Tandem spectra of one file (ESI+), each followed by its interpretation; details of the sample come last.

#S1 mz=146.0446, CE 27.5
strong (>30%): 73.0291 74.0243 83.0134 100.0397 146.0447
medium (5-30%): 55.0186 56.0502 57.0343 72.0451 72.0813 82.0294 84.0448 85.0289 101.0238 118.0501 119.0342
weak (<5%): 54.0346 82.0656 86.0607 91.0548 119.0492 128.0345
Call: Composition C5H8NO4+; not identified further.
Peaks: 146.0447: C5H8NO4+ precursor; 128.0345: C5H6NO3+ (loss of H2O); 119.0342: C4H7O4+ (loss of HCN); 118.0501: C4H8NO3+ (loss of CO); 101.0238: C4H5O3+ (loss of CH3NO); 100.0397: C4H6NO2+ (loss of CH2O2); 85.0289: C4H5O2+ (loss of CH3NO2); 84.0448: C4H6NO+ (loss of CH2O3); 83.0134: C4H3O2+ (loss of CH5NO2); 82.0294: C4H4NO+ (loss of CH2O2 + H2O); 74.0243: C2H4NO2+ (loss of C3H4O2); 73.0291: C3H5O2+ (loss of C2H3NO2); 72.0451: C3H6NO+ (loss of C2H2O3); 57.0343: C3H5O+ (loss of C2H3NO3); 56.0502: C3H6N+ (loss of C2H2O4); 55.0186: C3H3O+ (loss of C2H5NO3); 54.0346: C3H4N+ (loss of C2H4O4)
Candidates for C5H9NO5 [M+H-H2O]+, with the chance of each: NC(CC(O)C(=O)O)C(=O)O: 0.46; 3,4,5-trihydroxypyrrolidine-2-carboxylic acid, O=C(O)C1NC(O)C(O)C1O: 0.03; not listed: 0.51

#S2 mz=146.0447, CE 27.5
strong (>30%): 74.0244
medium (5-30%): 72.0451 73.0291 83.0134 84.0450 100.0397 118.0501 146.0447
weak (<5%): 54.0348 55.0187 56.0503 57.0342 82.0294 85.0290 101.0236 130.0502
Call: Composition C5H8NO4+; not identified further.
Peaks: 146.0447: C5H8NO4+ precursor; 118.0501: C4H8NO3+ (loss of CO); 101.0236: C4H5O3+ (loss of CH3NO); 100.0397: C4H6NO2+ (loss of CH2O2); 84.0450: C4H6NO+ (loss of CH2O3); 83.0134: C4H3O2+ (loss of CH5NO2); 82.0294: C4H4NO+ (loss of CH2O2 + H2O); 74.0244: C2H4NO2+ (loss of C3H4O2); 73.0291: C3H5O2+ (loss of C2H3NO2); 72.0451: C3H6NO+ (loss of C2H2O3); 55.0187: C3H3O+ (loss of C2H5NO3)
Candidates for C5H9NO5 [M+H-H2O]+, with the chance of each: NC(CC(O)C(=O)O)C(=O)O: 0.46; 3,4,5-trihydroxypyrrolidine-2-carboxylic acid, O=C(O)C1NC(O)C(O)C1O: 0.03; not listed: 0.51

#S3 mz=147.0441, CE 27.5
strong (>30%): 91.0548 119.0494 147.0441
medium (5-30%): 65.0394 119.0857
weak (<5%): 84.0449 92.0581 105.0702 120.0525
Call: Composition C9H7O2+; not identified further.
Peaks: 147.0441: C9H7O2+ precursor; 119.0494: C8H7O+ (loss of CO); 91.0548: C7H7+ (loss of C2O2); 65.0394: C5H5+ (loss of C4H2O2)

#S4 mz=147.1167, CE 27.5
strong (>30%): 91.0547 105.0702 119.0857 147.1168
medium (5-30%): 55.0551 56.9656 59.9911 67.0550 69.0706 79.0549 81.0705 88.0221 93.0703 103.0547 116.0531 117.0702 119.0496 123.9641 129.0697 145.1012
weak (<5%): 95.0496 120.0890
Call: Composition C11H15+; not identified further.
Peaks: 147.1168: C11H15+ precursor; 119.0857: C9H11+ (loss of C2H4); 117.0702: C9H9+ (loss of C2H6); 105.0702: C8H9+ (loss of C3H6); 103.0547: C8H7+ (loss of C3H8); 93.0703: C7H9+ (loss of C4H6); 91.0547: C7H7+ (loss of C4H8); 81.0705: C6H9+ (loss of C5H6); 79.0549: C6H7+ (loss of C5H8); 69.0706: C5H9+ (loss of C6H6); 67.0550: C5H7+ (loss of C6H8); 55.0551: C4H7+ (loss of C7H8)

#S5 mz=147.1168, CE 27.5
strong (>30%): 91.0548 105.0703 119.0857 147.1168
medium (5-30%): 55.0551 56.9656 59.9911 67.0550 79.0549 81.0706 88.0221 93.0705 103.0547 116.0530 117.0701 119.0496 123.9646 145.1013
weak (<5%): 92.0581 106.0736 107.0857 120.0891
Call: Composition C11H15+; not identified further.
Peaks: 147.1168: C11H15+ precursor; 119.0857: C9H11+ (loss of C2H4); 117.0701: C9H9+ (loss of C2H6); 107.0857: C8H11+ (loss of C3H4); 105.0703: C8H9+ (loss of C3H6); 103.0547: C8H7+ (loss of C3H8); 93.0705: C7H9+ (loss of C4H6); 91.0548: C7H7+ (loss of C4H8); 81.0706: C6H9+ (loss of C5H6); 79.0549: C6H7+ (loss of C5H8); 67.0550: C5H7+ (loss of C6H8); 55.0551: C4H7+ (loss of C7H8)

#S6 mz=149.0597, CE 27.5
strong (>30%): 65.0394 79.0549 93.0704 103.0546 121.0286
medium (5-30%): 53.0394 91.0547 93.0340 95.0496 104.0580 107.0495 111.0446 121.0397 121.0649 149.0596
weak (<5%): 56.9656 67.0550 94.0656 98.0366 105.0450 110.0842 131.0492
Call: Composition C9H9O2+; not identified further.
Peaks: 149.0596: C9H9O2+ precursor; 131.0492: C9H7O+ (loss of H2O); 121.0649: C8H9O+ (loss of CO); 121.0286: C7H5O2+ (loss of C2H4); 111.0446: C6H7O2+ (loss of C3H2); 107.0495: C7H7O+ (loss of C2H2O); 103.0546: C8H7+ (loss of CH2O2); 95.0496: C6H7O+ (loss of C3H2O); 93.0704: C7H9+ (loss of C2O2); 93.0340: C6H5O+ (loss of C3H4O); 91.0547: C7H7+ (loss of C2H2O2); 79.0549: C6H7+ (loss of C3H2O2); 65.0394: C5H5+ (loss of C4H4O2); 53.0394: C4H5+ (loss of C5H4O2)

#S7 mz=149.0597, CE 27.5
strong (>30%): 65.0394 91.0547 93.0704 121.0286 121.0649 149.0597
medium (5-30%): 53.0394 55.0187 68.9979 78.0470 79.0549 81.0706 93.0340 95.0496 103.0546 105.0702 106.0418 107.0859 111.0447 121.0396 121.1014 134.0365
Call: Composition C9H9O2+; not identified further.
Peaks: 149.0597: C9H9O2+ precursor; 121.0649: C8H9O+ (loss of CO); 121.0286: C7H5O2+ (loss of C2H4); 111.0447: C6H7O2+ (loss of C3H2); 106.0418: C7H6O+•; 105.0702: C8H9+ (loss of CO2); 103.0546: C8H7+ (loss of CH2O2); 95.0496: C6H7O+ (loss of C3H2O); 93.0704: C7H9+ (loss of C2O2); 93.0340: C6H5O+ (loss of C3H4O); 91.0547: C7H7+ (loss of C2H2O2); 79.0549: C6H7+ (loss of C3H2O2); 78.0470: C6H6+•; 68.9979: C3HO2+ (loss of C6H8); 65.0394: C5H5+ (loss of C4H4O2); 55.0187: C3H3O+ (loss of C6H6O); 53.0394: C4H5+ (loss of C5H4O2)

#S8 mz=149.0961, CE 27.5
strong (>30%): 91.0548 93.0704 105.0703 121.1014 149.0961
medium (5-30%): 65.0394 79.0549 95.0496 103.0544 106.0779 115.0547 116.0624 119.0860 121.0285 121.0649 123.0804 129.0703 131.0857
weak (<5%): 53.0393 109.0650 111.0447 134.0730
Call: Composition C10H13O+; not identified further.
Peaks: 149.0961: C10H13O+ precursor; 131.0857: C10H11+ (loss of H2O); 123.0804: C8H11O+ (loss of C2H2); 121.1014: C9H13+ (loss of CO); 121.0649: C8H9O+ (loss of C2H4); 119.0860: C9H11+ (loss of CH2O); 116.0624: C9H8+•; 115.0547: C9H7+ (loss of CH6O); 109.0650: C7H9O+ (loss of C3H4); 105.0703: C8H9+ (loss of C2H4O); 103.0544: C8H7+ (loss of C2H6O); 95.0496: C6H7O+ (loss of C4H6); 93.0704: C7H9+ (loss of C3H4O); 91.0548: C7H7+ (loss of C3H6O); 79.0549: C6H7+ (loss of C4H6O); 65.0394: C5H5+ (loss of C5H8O); 53.0393: C4H5+ (loss of C6H8O)

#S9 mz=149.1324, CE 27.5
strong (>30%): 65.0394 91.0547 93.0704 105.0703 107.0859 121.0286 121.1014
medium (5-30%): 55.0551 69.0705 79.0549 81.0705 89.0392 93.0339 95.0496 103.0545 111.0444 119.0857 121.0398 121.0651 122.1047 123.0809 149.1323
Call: Composition C11H17+; not identified further.
Peaks: 149.1323: C11H17+ precursor; 121.1014: C9H13+ (loss of C2H4); 119.0857: C9H11+ (loss of C2H6); 107.0859: C8H11+ (loss of C3H6); 105.0703: C8H9+ (loss of C3H8); 93.0704: C7H9+ (loss of C4H8); 91.0547: C7H7+ (loss of C4H10); 81.0705: C6H9+ (loss of C5H8); 79.0549: C6H7+ (loss of C5H10); 69.0705: C5H9+ (loss of C6H8); 65.0394: C5H5+ (loss of C6H12); 55.0551: C4H7+ (loss of C7H10)

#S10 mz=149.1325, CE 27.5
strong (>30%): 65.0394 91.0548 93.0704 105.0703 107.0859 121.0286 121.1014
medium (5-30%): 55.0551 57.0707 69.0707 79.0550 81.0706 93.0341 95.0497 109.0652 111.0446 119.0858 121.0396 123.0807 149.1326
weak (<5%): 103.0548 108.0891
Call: Composition C11H17+; not identified further.
Peaks: 149.1326: C11H17+ precursor; 121.1014: C9H13+ (loss of C2H4); 119.0858: C9H11+ (loss of C2H6); 107.0859: C8H11+ (loss of C3H6); 105.0703: C8H9+ (loss of C3H8); 93.0704: C7H9+ (loss of C4H8); 91.0548: C7H7+ (loss of C4H10); 81.0706: C6H9+ (loss of C5H8); 79.0550: C6H7+ (loss of C5H10); 69.0707: C5H9+ (loss of C6H8); 65.0394: C5H5+ (loss of C6H12); 57.0707: C4H9+ (loss of C7H8); 55.0551: C4H7+ (loss of C7H10)

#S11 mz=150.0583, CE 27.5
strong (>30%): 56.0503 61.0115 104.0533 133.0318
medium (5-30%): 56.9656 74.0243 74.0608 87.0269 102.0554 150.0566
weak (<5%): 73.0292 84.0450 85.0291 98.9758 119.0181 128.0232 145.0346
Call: Methionine, CSCCC(N)C(=O)O; C5H11NO2S, [M+H]+. No standard was run. Class: Carboxylic acids and derivatives.
Peaks: 133.0318: C5H9O2S+ (loss of NH3); 104.0533: C4H10NS+ (loss of CH2O2); 102.0554: C4H8NO2+ (loss of CH4S); 87.0269: C4H7S+ (loss of CH5NO2); 85.0291: C4H5O2+ (loss of CH7NS); 84.0450: C4H6NO+ (loss of CH6OS); 74.0608: C3H8NO+ (loss of C2H4OS); 74.0243: C2H4NO2+ (loss of C3H8S); 61.0115: C2H5S+ (loss of C3H7NO2); 56.0503: C3H6N+ (loss of C2H6O2S)
Candidates for C5H11NO2S [M+H]+, with the chance of each: Methionine, CSCCC(N)C(=O)O: 0.92; not listed: 0.08

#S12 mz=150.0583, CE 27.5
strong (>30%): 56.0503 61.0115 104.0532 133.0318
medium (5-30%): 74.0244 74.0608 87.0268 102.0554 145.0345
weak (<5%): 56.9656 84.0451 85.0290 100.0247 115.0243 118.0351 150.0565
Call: Methionine, CSCCC(N)C(=O)O; C5H11NO2S, [M+H]+. No standard was run.
Peaks: 133.0318: C5H9O2S+ (loss of NH3); 104.0532: C4H10NS+ (loss of CH2O2); 102.0554: C4H8NO2+ (loss of CH4S); 87.0268: C4H7S+ (loss of CH5NO2); 74.0608: C3H8NO+ (loss of C2H4OS); 74.0244: C2H4NO2+ (loss of C3H8S); 61.0115: C2H5S+ (loss of C3H7NO2); 56.0503: C3H6N+ (loss of C2H6O2S)
Candidates for C5H11NO2S [M+H]+, with the chance of each: Methionine, CSCCC(N)C(=O)O: 0.92; not listed: 0.08

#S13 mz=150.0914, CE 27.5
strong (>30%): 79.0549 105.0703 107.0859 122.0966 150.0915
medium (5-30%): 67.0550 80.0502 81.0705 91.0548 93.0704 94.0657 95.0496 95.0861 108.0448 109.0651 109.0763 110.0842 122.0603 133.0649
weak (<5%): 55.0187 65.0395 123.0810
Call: Composition C9H12NO+; not identified further.
Peaks: 150.0915: C9H12NO+ precursor; 133.0649: C9H9O+ (loss of NH3); 123.0810: C8H11O+ (loss of HCN); 122.0966: C8H12N+ (loss of CO); 122.0603: C7H8NO+ (loss of C2H4); 109.0651: C7H9O+ (loss of C2H3N); 108.0448: C6H6NO+ (loss of C3H6); 107.0859: C8H11+ (loss of HNCO); 105.0703: C8H9+ (loss of CH3NO); 95.0861: C7H11+ (loss of C2HNO); 95.0496: C6H7O+ (loss of C3H5N); 94.0657: C6H8N+ (loss of C3H4O); 93.0704: C7H9+ (loss of C2H3NO); 91.0548: C7H7+ (loss of C2H5NO); 81.0705: C6H9+ (loss of C3H3NO); 80.0502: C5H6N+ (loss of C4H6O); 79.0549: C6H7+ (loss of C3H5NO); 67.0550: C5H7+ (loss of C4H5NO); 65.0395: C5H5+ (loss of C4H7NO); 55.0187: C3H3O+ (loss of C6H9N)

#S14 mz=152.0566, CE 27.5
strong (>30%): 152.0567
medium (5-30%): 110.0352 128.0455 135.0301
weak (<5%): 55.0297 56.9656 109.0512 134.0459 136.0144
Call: [M+H]+, C5H5N5O, n1c[nH]c2c(=O)nc(N)[nH]c12, guanine [level 2]. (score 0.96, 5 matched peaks).
Peaks: 152.0567: C5H6N5O+ precursor; 135.0301: C5H3N4O+ (loss of NH3); 134.0459: C5H4N5+ (loss of H2O); 110.0352: C4H4N3O+ (loss of CH2N2); 109.0512: C4H5N4+ (loss of HNCO)

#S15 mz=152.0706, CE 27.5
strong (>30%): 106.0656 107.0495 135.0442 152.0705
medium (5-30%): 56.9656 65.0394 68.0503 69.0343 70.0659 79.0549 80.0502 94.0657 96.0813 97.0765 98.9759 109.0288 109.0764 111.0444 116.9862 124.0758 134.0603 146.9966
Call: Composition C8H10NO2+; not identified further.
Peaks: 152.0705: C8H10NO2+ precursor; 135.0442: C8H7O2+ (loss of NH3); 134.0603: C8H8NO+ (loss of H2O); 124.0758: C7H10NO+ (loss of CO); 111.0444: C6H7O2+ (loss of C2H3N); 109.0288: C6H5O2+ (loss of C2H5N); 107.0495: C7H7O+ (loss of CH3NO); 106.0656: C7H8N+ (loss of CH2O2); 96.0813: C6H10N+ (loss of C2O2); 94.0657: C6H8N+ (loss of C2H2O2); 80.0502: C5H6N+ (loss of C3H4O2); 79.0549: C6H7+ (loss of C2H3NO2); 70.0659: C4H8N+ (loss of C4H2O2); 69.0343: C4H5O+ (loss of C4H5NO); 68.0503: C4H6N+ (loss of C4H4O2); 65.0394: C5H5+ (loss of C3H5NO2)
Candidates for C8H11NO3 [M+H-H2O]+, with the chance of each: Norepinephrine, NCC(O)c1ccc(O)c(O)c1: 0.28; not listed: 0.72

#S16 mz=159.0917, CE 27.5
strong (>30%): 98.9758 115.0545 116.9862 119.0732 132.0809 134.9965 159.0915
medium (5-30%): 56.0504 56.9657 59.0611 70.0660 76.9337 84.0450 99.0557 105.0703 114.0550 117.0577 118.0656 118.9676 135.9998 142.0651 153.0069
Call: Likely formula C10H10N2 ([M+H]+, ion C10H11N2+).
Peaks: 159.0915: C10H11N2+ precursor; 142.0651: C10H8N+ (loss of NH3); 132.0809: C9H10N+ (loss of HCN); 119.0732: C8H9N+•; 118.0656: C8H8N+ (loss of C2H3N); 117.0577: C8H7N+•; 115.0545: C9H7+ (loss of CH4N2); 105.0703: C8H9+ (loss of C2H2N2); 70.0660: C4H8N+ (loss of C6H3N); 59.0611: C2H7N2+; 56.0504: C3H6N+

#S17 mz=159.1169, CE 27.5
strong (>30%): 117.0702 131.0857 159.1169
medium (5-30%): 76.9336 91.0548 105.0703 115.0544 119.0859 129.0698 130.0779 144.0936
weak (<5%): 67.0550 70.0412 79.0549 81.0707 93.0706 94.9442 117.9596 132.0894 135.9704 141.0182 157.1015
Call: Composition C12H15+; not identified further.
Peaks: 159.1169: C12H15+ precursor; 144.0936: C11H12+•; 131.0857: C10H11+ (loss of C2H4); 130.0779: C10H10+•; 129.0698: C10H9+ (loss of C2H6); 119.0859: C9H11+ (loss of C3H4); 117.0702: C9H9+ (loss of C3H6); 115.0544: C9H7+ (loss of C3H8); 105.0703: C8H9+ (loss of C4H6); 91.0548: C7H7+ (loss of C5H8); 79.0549: C6H7+ (loss of C6H8); 67.0550: C5H7+ (loss of C7H8)

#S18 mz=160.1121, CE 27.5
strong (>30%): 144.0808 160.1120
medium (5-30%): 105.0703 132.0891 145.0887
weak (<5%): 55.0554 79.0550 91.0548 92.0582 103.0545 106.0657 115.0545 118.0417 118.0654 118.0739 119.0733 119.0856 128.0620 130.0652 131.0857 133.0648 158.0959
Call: Composition C11H14N+; not identified further.
Peaks: 160.1120: C11H14N+ precursor; 145.0887: C10H11N+•; 144.0808: C10H10N+ (loss of CH4); 131.0857: C10H11+ (loss of CH3N); 118.0654: C8H8N+ (loss of C3H6); 115.0545: C9H7+ (loss of C2H7N); 105.0703: C8H9+ (loss of C3H5N); 103.0545: C8H7+ (loss of C3H7N); 91.0548: C7H7+ (loss of C4H7N); 79.0550: C6H7+ (loss of C5H7N)
Candidates for C11H15NO [M+H-H2O]+, with the chance of each: Metamfepramone, CC(C(=O)c1ccccc1)N(C)C: 0.15; not listed: 0.85

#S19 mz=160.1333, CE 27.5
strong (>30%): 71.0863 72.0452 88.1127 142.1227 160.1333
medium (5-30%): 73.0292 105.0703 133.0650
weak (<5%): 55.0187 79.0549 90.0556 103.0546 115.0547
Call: Composition C8H18NO2+; not identified further.
Peaks: 160.1333: C8H18NO2+ precursor; 142.1227: C8H16NO+ (loss of H2O); 88.1127: C5H14N+ (loss of C3H4O2); 73.0292: C3H5O2+ (loss of C5H13N); 72.0452: C3H6NO+ (loss of C5H12O); 71.0863: C5H11+ (loss of C3H7NO2)

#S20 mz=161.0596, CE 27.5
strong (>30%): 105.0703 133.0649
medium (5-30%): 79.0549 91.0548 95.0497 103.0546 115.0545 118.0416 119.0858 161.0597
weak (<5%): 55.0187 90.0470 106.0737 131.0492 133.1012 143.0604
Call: Composition C10H9O2+; not identified further.
Peaks: 161.0597: C10H9O2+ precursor; 133.0649: C9H9O+ (loss of CO); 131.0492: C9H7O+ (loss of CH2O); 118.0416: C8H6O+•; 115.0545: C9H7+ (loss of CH2O2); 105.0703: C8H9+ (loss of C2O2); 103.0546: C8H7+ (loss of C2H2O2); 95.0497: C6H7O+ (loss of C4H2O); 91.0548: C7H7+ (loss of C3H2O2); 79.0549: C6H7+ (loss of C4H2O2); 55.0187: C3H3O+
Candidates for C10H8O2 [M+H]+, with the chance of each: Viburtinal, Cc1cocc2c(C=O)ccc1-2: 0.09; 3-methyl-1-benzofuran-7-carbaldehyde, Cc1coc2c(C=O)cccc12: 0.04; not listed: 0.87

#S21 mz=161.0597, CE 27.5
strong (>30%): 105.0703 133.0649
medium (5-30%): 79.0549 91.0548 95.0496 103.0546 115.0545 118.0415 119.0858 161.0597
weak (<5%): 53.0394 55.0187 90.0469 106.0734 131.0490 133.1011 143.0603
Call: Composition C10H9O2+; not identified further.
Peaks: 161.0597: C10H9O2+ precursor; 133.0649: C9H9O+ (loss of CO); 118.0415: C8H6O+•; 115.0545: C9H7+ (loss of CH2O2); 105.0703: C8H9+ (loss of C2O2); 103.0546: C8H7+ (loss of C2H2O2); 95.0496: C6H7O+ (loss of C4H2O); 91.0548: C7H7+ (loss of C3H2O2); 79.0549: C6H7+ (loss of C4H2O2)
Candidates for C10H8O2 [M+H]+, with the chance of each: Viburtinal, Cc1cocc2c(C=O)ccc1-2: 0.09; 3-methyl-1-benzofuran-7-carbaldehyde, Cc1coc2c(C=O)cccc12: 0.04; not listed: 0.87

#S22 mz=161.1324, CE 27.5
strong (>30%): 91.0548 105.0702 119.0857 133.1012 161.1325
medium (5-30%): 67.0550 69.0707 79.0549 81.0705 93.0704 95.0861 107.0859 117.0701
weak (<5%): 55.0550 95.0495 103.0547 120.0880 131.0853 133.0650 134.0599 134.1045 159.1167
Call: Composition C12H17+; not identified further.
Peaks: 161.1325: C12H17+ precursor; 133.1012: C10H13+ (loss of C2H4); 131.0853: C10H11+ (loss of C2H6); 119.0857: C9H11+ (loss of C3H6); 117.0701: C9H9+ (loss of C3H8); 107.0859: C8H11+ (loss of C4H6); 105.0702: C8H9+ (loss of C4H8); 95.0861: C7H11+ (loss of C5H6); 93.0704: C7H9+ (loss of C5H8); 91.0548: C7H7+ (loss of C5H10); 81.0705: C6H9+ (loss of C6H8); 79.0549: C6H7+ (loss of C6H10); 69.0707: C5H9+ (loss of C7H8); 67.0550: C5H7+ (loss of C7H10); 55.0550: C4H7+

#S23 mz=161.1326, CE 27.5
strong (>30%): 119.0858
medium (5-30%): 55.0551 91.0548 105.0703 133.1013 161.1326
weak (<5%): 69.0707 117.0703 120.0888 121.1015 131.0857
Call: Composition C12H17+; not identified further.
Peaks: 161.1326: C12H17+ precursor; 133.1013: C10H13+ (loss of C2H4); 119.0858: C9H11+ (loss of C3H6); 105.0703: C8H9+ (loss of C4H8); 91.0548: C7H7+ (loss of C5H10); 55.0551: C4H7+

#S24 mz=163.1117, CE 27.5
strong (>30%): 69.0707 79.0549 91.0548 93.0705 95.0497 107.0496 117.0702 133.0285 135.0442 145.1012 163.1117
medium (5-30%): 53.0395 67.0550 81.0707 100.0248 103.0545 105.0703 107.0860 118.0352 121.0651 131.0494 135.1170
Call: Composition C11H15O+; not identified further.
Peaks: 163.1117: C11H15O+ precursor; 145.1012: C11H13+ (loss of H2O); 135.1170: C10H15+ (loss of CO); 121.0651: C8H9O+ (loss of C3H6); 117.0702: C9H9+ (loss of C2H6O); 107.0860: C8H11+ (loss of C3H4O); 107.0496: C7H7O+ (loss of C4H8); 105.0703: C8H9+ (loss of C3H6O); 103.0545: C8H7+ (loss of C3H8O); 95.0497: C6H7O+ (loss of C5H8); 93.0705: C7H9+ (loss of C4H6O); 91.0548: C7H7+ (loss of C4H8O); 81.0707: C6H9+ (loss of C5H6O); 79.0549: C6H7+ (loss of C5H8O); 69.0707: C5H9+ (loss of C6H6O); 67.0550: C5H7+ (loss of C6H8O); 53.0395: C4H5+

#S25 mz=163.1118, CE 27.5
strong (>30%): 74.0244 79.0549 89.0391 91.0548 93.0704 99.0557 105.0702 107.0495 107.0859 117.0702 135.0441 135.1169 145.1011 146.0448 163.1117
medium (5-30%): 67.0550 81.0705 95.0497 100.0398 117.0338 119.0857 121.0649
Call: Composition C11H15O+; not identified further.
Peaks: 163.1117: C11H15O+ precursor; 145.1011: C11H13+ (loss of H2O); 135.1169: C10H15+ (loss of CO); 121.0649: C8H9O+ (loss of C3H6); 119.0857: C9H11+ (loss of C2H4O); 117.0702: C9H9+ (loss of C2H6O); 107.0859: C8H11+ (loss of C3H4O); 107.0495: C7H7O+ (loss of C4H8); 105.0702: C8H9+ (loss of C3H6O); 95.0497: C6H7O+ (loss of C5H8); 93.0704: C7H9+ (loss of C4H6O); 91.0548: C7H7+ (loss of C4H8O); 89.0391: C7H5+ (loss of C4H10O); 81.0705: C6H9+ (loss of C5H6O); 79.0549: C6H7+ (loss of C5H8O); 67.0550: C5H7+ (loss of C6H8O)

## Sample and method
Organism listed for the study: Hemerocallis fulva
Mass spectrometer: Q Exactive
Data set: Reference metabolome of Hemerocallis fulva, several tissues, redundant spectra removed
